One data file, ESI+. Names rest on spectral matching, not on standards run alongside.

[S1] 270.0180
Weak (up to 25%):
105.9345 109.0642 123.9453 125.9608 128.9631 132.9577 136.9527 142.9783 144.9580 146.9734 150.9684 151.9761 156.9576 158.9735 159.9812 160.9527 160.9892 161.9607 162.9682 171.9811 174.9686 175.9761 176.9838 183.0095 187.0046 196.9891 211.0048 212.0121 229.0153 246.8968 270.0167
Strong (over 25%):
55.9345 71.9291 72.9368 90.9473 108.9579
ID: Unknown. Observed at 5.3 min.

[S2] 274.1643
Weak (up to 25%):
70.0285 [C3H4NO+] 81.0695 [C6H9+ (loss of C7H15NO5)] 83.0851 [C6H11+ (loss of C7H13NO5)] 93.0695 [C7H9+ (loss of C6H15NO5)] 97.1008 [C7H13+ (loss of C6H11NO5)] 100.0387 [C4H6NO2+ (loss of C9H18O3)] 107.0851 [C8H11+ (loss of C5H13NO5)] 109.1007 [C8H13+ (loss of C5H11NO5)] 125.0957 [C8H13O+ (loss of C5H11NO4)] 127.0382 [C6H7O3+ (loss of C7H17NO2)] 132.0649 [C5H10NO3+ (loss of C8H14O2)] 133.1006 [C10H13+ (loss of C3H11NO5)] 135.0800 [C9H11O+ (loss of C4H13NO4)] 146.0443 [C5H8NO4+ (loss of C8H16O)] 151.1113 [C10H15O+ (loss of C3H9NO4)] 153.0908 [C9H13O2+ (loss of C4H11NO3)] 160.0598 [C6H10NO4+ (loss of C7H14O)] 161.0958 [C11H13O+ (loss of C2H11NO4)] 169.1219 [C10H17O2+ (loss of C3H7NO3)] 189.1115 [C9H17O4+ (loss of C4H7NO)] 201.1479 [C11H21O3+ (loss of C2H3NO2)] 203.1270 [C10H19O4+ (loss of C3H5NO)] 206.8864 224.1275 [C12H18NO3+ (loss of CH6O2)] 224.8970 225.1108 [C12H17O4+ (loss of CH7NO)] 239.1269 [C13H19O4+ (loss of H2O + NH3)] 242.1378 [C12H20NO4+ (loss of CH4O)] 250.8768
Strong (over 25%):
74.0234 [C2H4NO2+] 123.1163 [C9H15+ (loss of C4H9NO5)] 187.1321 [C10H19O3+ (loss of C3H5NO2)] 196.1325 [C11H18NO2+ (loss of C2H6O3)] 214.1430 [C11H20NO3+ (loss of C2H4O2)] 228.1585 [C12H22NO3+ (loss of CH2O2)] 274.1610 [precursor]
ID: Ion C13H24NO5+, likely [M+H]+ of C13H23NO5; structure open. Confidence 0.97. Observed at 5.3 min.

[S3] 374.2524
Weak (up to 25%):
60.0443 70.0650 [C4H8N+] 71.0490 [C4H7O+] 86.0960 96.0438 100.0752 [C5H10NO+] 110.0958 [C7H12N+] 112.0752 [C6H10NO+] 114.0546 [C5H8NO2+] 114.0908 [C6H12NO+] 125.0956 128.1066 130.0856 [C6H12NO2+] 132.1015 [C6H14NO2+] 136.1118 138.0908 [C8H12NO+] 154.1217 [C9H16NO+] 172.1325 [C9H18NO2+] 184.1325 [C10H18NO2+ (loss of C9H18O4)] 206.1537 208.1333 216.1579 [C11H22NO3+ (loss of C8H14O3)] 226.1434 234.1479 240.1585 [C13H22NO3+ (loss of C6H14O3)] 252.1595 258.1685 [C13H24NO4+ (loss of C6H12O2)] 266.1740 284.1840 [C15H26NO4+ (loss of C4H10O2)] 302.1948 [C15H28NO5+ (loss of C4H8O)] 338.2301 [C19H32NO4+ (loss of 2 H2O)] 356.2419 [C19H34NO5+ (loss of H2O)]
Strong (over 25%):
88.0753 [C4H10NO+] 156.1012 [C8H14NO2+] 174.1117 [C8H16NO3+] 374.2524 [precursor]
ID: Ion C19H36NO6+, likely [M+H]+ of C19H35NO6; structure open. Confidence 0.82. Observed at 5.5 min.

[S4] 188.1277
Weak (up to 25%):
55.0543 [C4H7+ (loss of C5H11NO3)] 55.9346 69.0697 [C5H9+ (loss of C4H9NO3)] 86.0961 [C5H12N+ (loss of C4H6O3)] 90.0546 [C3H8NO2+ (loss of C6H10O)] 93.0694 95.0850 [C7H11+ (loss of C2H7NO3)] 107.0851 110.0963 [C7H12N+ (loss of C2H6O3)] 113.9631 116.9714 121.0640 125.0957 [C8H13O+ (loss of CH5NO2)] 128.1065 [C7H14NO+ (loss of C2H4O2)] 129.0907 133.1007 138.0909 [C8H12NO+ (loss of CH6O2)] 139.9872 143.1059 [C8H15O2+ (loss of CH3NO)] 149.0955 157.0853 [C8H13O3+ (loss of CH5N)] 171.1010 [C9H15O3+ (loss of NH3)] 174.1118 [C8H16NO3+ (loss of CH2)] 181.9504 182.9532
Strong (over 25%):
83.0852 [C6H11+ (loss of C3H7NO3)] 111.0800 [C7H11O+ (loss of C2H7NO2)] 139.0748 [C8H11O2+ (loss of CH7NO)] 156.1013 [C8H14NO2+ (loss of CH4O)]
ID: Ion C9H18NO3+, likely [M+H]+ of C9H17NO3; structure open. Class: Fatty Acyls. Confidence 0.91. Observed at 5.4 min.
Structure candidates for C9H17NO3 [M+H]+, most likely first: methyl 8-amino-8-oxooctanoate, COC(=O)CCCCCCC(N)=O, p=18%; 9-amino-9-oxononanoic acid, NC(=O)CCCCCCCC(=O)O, p=4%; not listed, p=78%

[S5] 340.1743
Weak (up to 25%):
74.0233 [C2H4NO2+] 80.0491 [C5H6N+] 85.0644 [C5H9O+] 88.0389 [C3H6NO2+] 94.0647 [C6H8N+] 119.0850 [C9H11+] 133.1004 [C10H13+] 140.0699 [C7H10NO2+] 145.1006 [C11H13+ (loss of C6H13NO6)] 147.0797 [C10H11O+ (loss of C7H15NO5)] 147.1162 [C11H15+ (loss of C6H11NO6)] 155.1058 [C9H15O2+ (loss of C8H11NO4)] 157.1006 [C12H13+ (loss of C5H13NO6)] 161.0953 [C11H13O+ (loss of C6H13NO5)] 166.0854 [C9H12NO2+ (loss of C8H14O4)] 173.0953 [C12H13O+ (loss of C5H13NO5)] 174.1270 [C12H16N+ (loss of C5H10O6)] 179.1057 [C11H15O2+ (loss of C6H11NO4)] 193.1212 [C12H17O2+ (loss of C5H9NO4)] 202.1217 [C13H16NO+ (loss of C4H10O5)] 205.1216 [C13H17O2+ (loss of C4H9NO4)] 206.1161 [C12H16NO2+ (loss of C5H10O4)] 207.1371 [C13H19O2+ (loss of C4H7NO4)] 212.0905 [C10H14NO4+ (loss of C7H12O2)] 230.1160 [C14H16NO2+ (loss of C3H10O4)] 234.1476 [C14H20NO2+ (loss of C3H6O4)] 235.1314 [C14H19O3+ (loss of C3H7NO3)] 248.1270 [C14H18NO3+ (loss of C3H8O3)] 262.1427 [C15H20NO3+ (loss of C2H6O3)] 280.1532 [C15H22NO4+ (loss of C2H4O2)] 308.1480 [C16H22NO5+ (loss of CH4O)]
Strong (over 25%):
95.0850 [C7H11+] 175.1109 [C12H15O+ (loss of C5H11NO5)] 203.1057 [C13H15O2+ (loss of C4H11NO4)] 294.1685 [C16H24NO4+ (loss of CH2O2)] 340.1736 [precursor]
ID: Ion C17H26NO6+, likely [M+H]+ of C17H25NO6; structure open. Class: Carboxylic acids and derivatives. Confidence 0.97. Observed at 5.6 min.

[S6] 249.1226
Weak (up to 25%):
193.0848 231.1358 232.0955 [C13H14NO3+ (loss of NH3)] 249.1231 [precursor]
Strong (over 25%):
190.0852 [C11H12NO2+ (loss of C2H5NO)] 204.1008 [C12H14NO2+ (loss of CH3NO)]
ID: Ion C13H17N2O3+, likely [M+H]+ of C13H16N2O3; structure open. Confidence 0.93. Observed at 5.6 min.
Structure candidates for C13H16N2O3 [M+H]+, most likely first: 2-(5-methoxy-1,3-dimethyl-2-oxoindol-3-yl)acetamide, COc1ccc2c(c1)C(C)(CC(N)=O)C(=O)N2C, p=30%; not listed, p=70%

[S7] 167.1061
Weak (up to 25%):
55.0178 [C3H3O+ (loss of C7H12O)] 55.0543 67.0540 [C5H7+ (loss of C5H8O2)] 68.0573 69.0696 79.0537 [C6H7+ (loss of C4H8O2)] 81.0694 [C6H9+ (loss of C4H6O2)] 83.0486 83.0850 84.9591 91.0536 93.0693 [C7H9+ (loss of C3H6O2)] 95.0485 95.0849 [C7H11+ (loss of C3H4O2)] 96.0519 97.0642 [C6H9O+ (loss of C4H6O)] 105.0693 [C8H9+ (loss of C2H6O2)] 109.0642 [C7H9O+ (loss of C3H6O)] 111.0434 [C6H7O2+ (loss of C4H8)] 111.0797 [C7H11O+ (loss of C3H4O)] 121.0641 123.0798 125.0591 125.0953 [C8H13O+ (loss of C2H2O)] 131.0849 [C10H11+ (loss of 2 H2O)] 138.0541 139.0740 [C8H11O2+ (loss of C2H4)] 139.1111 [C9H15O+ (loss of CO)] 149.0591
Strong (over 25%):
107.0849 [C8H11+ (loss of C2H4O2)] 121.1005 [C9H13+ (loss of CH2O2)] 139.0577 149.0952 [C10H13O+ (loss of H2O)] 167.1056 [precursor]
ID: Composition C10H15O2+; not identified further. Confidence 1.00. Observed at 5.5 min.

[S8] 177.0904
Weak (up to 25%):
55.9344 73.0644 79.0537 88.9678 90.9472 91.0536 [C7H7+ (loss of C4H6O2)] 93.0693 [C7H9+ (loss of C4H4O2)] 105.0693 [C8H9+ (loss of C3H4O2)] 107.0849 [C8H11+ (loss of C3H2O2)] 117.0694 119.0847 [C9H11+ (loss of C2H2O2)] 123.0796 125.9603 128.9499 133.0753 133.1003 [C10H13+ (loss of CO2)] 135.0438 135.9445 149.0952 [C10H13O+ (loss of CO)] 153.9363 153.9548 159.0794 [C11H11O+ (loss of H2O)] 167.0545
Strong (over 25%):
121.1005 [C9H13+ (loss of C2O2)] 131.0848 [C10H11+ (loss of CH2O2)] 135.0796 [C9H11O+ (loss of C2H2O)] 146.9604 177.0897 [precursor]
ID: Composition C11H13O2+; not identified further. Confidence 0.98. Observed at 5.5 min.

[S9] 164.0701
Weak (up to 25%):
53.0388 [C4H5+ (loss of C5H5NO2)] 55.0179 55.9345 67.0541 80.0491 81.0695 [C6H9+ (loss of C3HNO2)] 90.9472 91.0538 [C7H7+ (loss of C2H3NO2)] 94.0646 95.0487 [C6H7O+ (loss of C3H3NO)] 103.0539 105.0443 105.9342 107.0728 110.0597 113.9631 118.0647 [C8H8N+ (loss of CH2O2)] 118.9669 119.0488 [C8H7O+ (loss of CH3NO)] 119.9746 120.0803 [C8H10N+ (loss of CO2)] 121.0643 [C8H9O+ (loss of HNCO)] 121.0876 122.0596 [C7H8NO+ (loss of C2H2O)] 123.9449 131.9735 135.9449 136.9525 146.0591 147.0436 149.0466 153.9556
Strong (over 25%):
93.0695 [C7H9+ (loss of C2HNO2)] 108.0803 [C7H10N+ (loss of C2O2)] 136.0752 [C8H10NO+ (loss of CO)] 164.0699 [precursor]
ID: Ion C9H10NO2+, likely [M+H]+ of C9H9NO2; structure open. Confidence 0.85. Observed at 5.4 min.

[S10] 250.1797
Weak (up to 25%):
72.9369 90.9473 113.9633 131.9737 134.0957 [C9H12N+ (loss of C6H12O2)] 158.0959 172.1107 176.0892 180.8866 196.8822 197.8901 203.9378 210.8797 211.8878 220.8918 222.8915 224.8767 226.8952 226.9531 231.8970 232.1320 233.8813 245.8910 247.8929
Strong (over 25%):
186.1270 [C13H16N+ (loss of C2H8O2)] 214.1582 [C15H20N+ (loss of 2 H2O)] 232.1687 [C15H22NO+ (loss of H2O)] 250.1792 [precursor]
ID: Composition C15H24NO2+; not identified further. This ion alone may not settle the call. Confidence 0.93. Observed at 5.2 min.

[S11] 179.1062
Weak (up to 25%):
56.9648 59.0491 79.0539 81.0695 91.0539 [C7H7+ (loss of C4H8O2)] 93.0695 [C7H9+ (loss of C4H6O2)] 95.0487 [C6H7O+ (loss of C5H8O)] 97.9909 105.0696 [C8H9+ (loss of C3H6O2)] 107.0852 [C8H11+ (loss of C3H4O2)] 109.0643 109.1009 [C8H13+ (loss of C3H2O2)] 116.9713 119.0853 [C9H11+ (loss of C2H4O2)] 121.0643 [C8H9O+ (loss of C3H6O)] 123.0433 123.1163 135.0798 135.1163 [C10H15+ (loss of CO2)] 137.0592 [C8H9O2+ (loss of C3H6)] 137.0959 [C9H13O+ (loss of C2H2O)] 139.9873 151.1113 [C10H15O+ (loss of CO)] 155.9742 161.0955 [C11H13O+ (loss of H2O)]
Strong (over 25%):
133.1007 [C10H13+ (loss of CH2O2)] 179.1060 [precursor]
ID: Composition C11H15O2+; not identified further. Confidence 1.00. Observed at 5.3 min.

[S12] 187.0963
Weak (up to 25%):
55.9345 71.9291 81.0696 [C6H9+ (loss of C3H6O4)] 90.9474 93.0695 105.9344 111.0437 [C6H7O2+ (loss of C3H8O2)] 113.9633 118.9423 118.9669 119.9748 123.9450 125.9606 127.0750 [C7H11O2+ (loss of C2H4O2)] 128.9503 134.9620 135.9450 136.9528 141.0907 141.9584 146.9609 153.9553 155.0696 159.9686 163.9396 181.9501
Strong (over 25%):
109.0645 [C7H9O+ (loss of C2H6O3)] 137.0593 [C8H9O2+ (loss of CH6O2)]
ID: Ion C9H15O4+, likely [M+H]+ of C9H14O4; structure open. Confidence 0.96. Observed at 5.6 min.

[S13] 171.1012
Weak (up to 25%):
107.0852 [C8H11+ (loss of CH2O2 + H2O)] 125.0957 [C8H13O+ (loss of CH2O2)]
Strong (over 25%):
55.0544 [C4H7+ (loss of C5H8O3)] 83.0852 [C6H11+ (loss of C3H4O3)]
ID: Composition C9H15O3+; not identified further. Confidence 1.00. Observed at 5.3 min.

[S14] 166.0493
Weak (up to 25%):
65.0384 72.0441 95.0486 [C6H7O+ (loss of C2HNO2)] 110.0595 115.9635 116.9713 133.9739 142.9662 166.0490 [precursor]
Strong (over 25%):
67.0540 [C5H7+ (loss of C3HNO3)] 138.0542 [C7H8NO2+ (loss of CO)]
ID: Composition C8H8NO3+; not identified further. Confidence 0.99. Observed at 5.5 min.

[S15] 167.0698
Weak (up to 25%):
55.0179 [C3H3O+ (loss of C6H8O2)] 55.0542 67.0540 [C5H7+ (loss of C4H4O3)] 69.0333 [C4H5O+ (loss of C5H6O2)] 69.0697 [C5H9+ (loss of C4H2O3)] 79.0538 [C6H7+ (loss of C3H4O3)] 81.0694 [C6H9+ (loss of C3H2O3)] 83.0486 [C5H7O+ (loss of C4H4O2)] 84.9592 91.0537 [C7H7+ (loss of C2H4O3)] 95.0486 [C6H7O+ (loss of C3H4O2)] 95.0849 [C7H11+ (loss of C2O3)] 97.0642 [C6H9O+ (loss of C3H2O2)] 99.0433 99.0798 102.9698 105.0690 [C8H9+ (loss of CH2O3)] 107.0485 [C7H7O+ (loss of C2H4O2)] 109.0642 [C7H9O+ (loss of C2H2O2)] 111.0799 [C7H11O+ (loss of C2O2)] 123.0796 [C8H11O+ (loss of CO2)] 123.1161 125.0955 131.0846 139.0747 [C8H11O2+ (loss of CO)] 139.1110 149.0228 149.0952
Strong (over 25%):
93.0693 [C7H9+ (loss of C2H2O3)] 107.0849 111.0434 [C6H7O2+ (loss of C3H4O)] 121.0642 [C8H9O+ (loss of CH2O2)] 121.1005 125.0591 [C7H9O2+ (loss of C2H2O)] 149.0589 [C9H9O2+ (loss of H2O)] 167.0694 [precursor]
ID: Ion C9H11O3+, likely [M+H]+ of C9H10O3; structure open. Confidence 0.79. Observed at 5.6 min.

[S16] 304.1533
Weak (up to 25%):
82.0647 [C5H8N+] 105.0329 [C7H5O+ benzoyl] 108.0802 [C7H10N+ (loss of C10H12O4)] 119.0484 [C8H7O+ (loss of C9H15NO3)] 150.0905 [C9H12NO+ (loss of C8H10O3)]
Strong (over 25%):
182.1165 [C10H16NO2+ from *C1CC2CCC(C1C(=O)OC)N2C] 304.1527 [precursor]
ID: Putatively Cocaine (C17H21NO4, [M+H]+): N1(C)C2CCC1C(C(=O)OC)C(OC(=O)c1ccccc1)C2. (Benzenoids > Benzene and substituted derivatives). Observed at 5.6 min.

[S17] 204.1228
Weak (up to 25%):
81.0695 [C6H9+ (loss of C3H9NO4)] 109.0643 [C7H9O+ (loss of C2H9NO3)] 111.0436 127.0748 155.0695 [C8H11O3+ (loss of CH7NO)] 169.0850 [C9H13O3+ (loss of H2O + NH3)] 173.0800 [C8H13O4+ (loss of CH5N)] 176.1057 187.0955 [C9H15O4+ (loss of NH3)]
Strong (over 25%):
137.0591 [C8H9O2+ (loss of CH9NO2)]
ID: Composition C9H18NO4+; not identified further. Confidence 1.00. Observed at 5.6 min.

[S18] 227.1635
Weak (up to 25%):
67.0542 [C5H7+ (loss of C8H16O3)] 69.0334 [C4H5O+ (loss of C9H18O2)] 69.0697 [C5H9+ (loss of C8H14O3)] 81.0696 [C6H9+ (loss of C7H14O3)] 85.0645 [C5H9O+ (loss of C8H14O2)] 93.0696 [C7H9+ (loss of C6H14O3)] 95.0851 [C7H11+ (loss of C6H12O3)] 97.0643 [C6H9O+ (loss of C7H14O2)] 97.1008 [C7H13+ (loss of C6H10O3)] 99.0436 [C5H7O2+ (loss of C8H16O)] 99.0801 [C6H11O+ (loss of C7H12O2)] 105.0694 [C8H9+ (loss of C5H14O3)] 107.0852 [C8H11+ (loss of C5H12O3)] 111.0801 [C7H11O+ (loss of C6H12O2)] 119.0852 [C9H11+ (loss of C4H12O3)] 121.1007 [C9H13+ (loss of C4H10O3)] 123.1161 [C9H15+ (loss of C4H8O3)] 127.0749 [C7H11O2+ (loss of C6H12O)] 133.1007 [C10H13+ (loss of C3H10O3)] 135.0800 137.0958 [C9H13O+ (loss of C4H10O2)] 139.1113 [C9H15O+ (loss of C4H8O2)] 149.0957 [C10H13O+ (loss of C3H10O2)] 149.1320 [C11H17+ (loss of C2H6O3)] 153.0902 [C9H13O2+ (loss of C4H10O)] 167.1424 [C11H19O+ (loss of C2H4O2)] 169.1214 [C10H17O2+ (loss of C3H6O)] 173.1319 [C13H17+ (loss of 3 H2O)] 191.1422 [C13H19O+ (loss of 2 H2O)]
Strong (over 25%):
71.0490 [C4H7O+ (loss of C9H16O2)] 109.1008 [C8H13+ (loss of C5H10O3)] 123.0799 [C8H11O+ (loss of C5H12O2)] 125.0957 [C8H13O+ (loss of C5H10O2)] 127.1113 [C8H15O+ (loss of C5H8O2)] 151.1112 [C10H15O+ (loss of C3H8O2)] 209.1527 [C13H21O2+ (loss of H2O)]
ID: Ion C13H23O3+, likely [M+H]+ of C13H22O3; structure open. Confidence 0.89. Observed at 5.4 min.
Structure candidates for C13H22O3 [M+H]+, most likely first: 6,6-dimethyl-2,5,10-undecanetrione, CC(=O)CCCC(C)(C)C(=O)CCC(C)=O, p=19%; not listed, p=81%

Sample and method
Source given for the study: environmental samples
Method: laboratory 16
Extract: PPL solid-phase extraction
Material: algae extract
Dataset: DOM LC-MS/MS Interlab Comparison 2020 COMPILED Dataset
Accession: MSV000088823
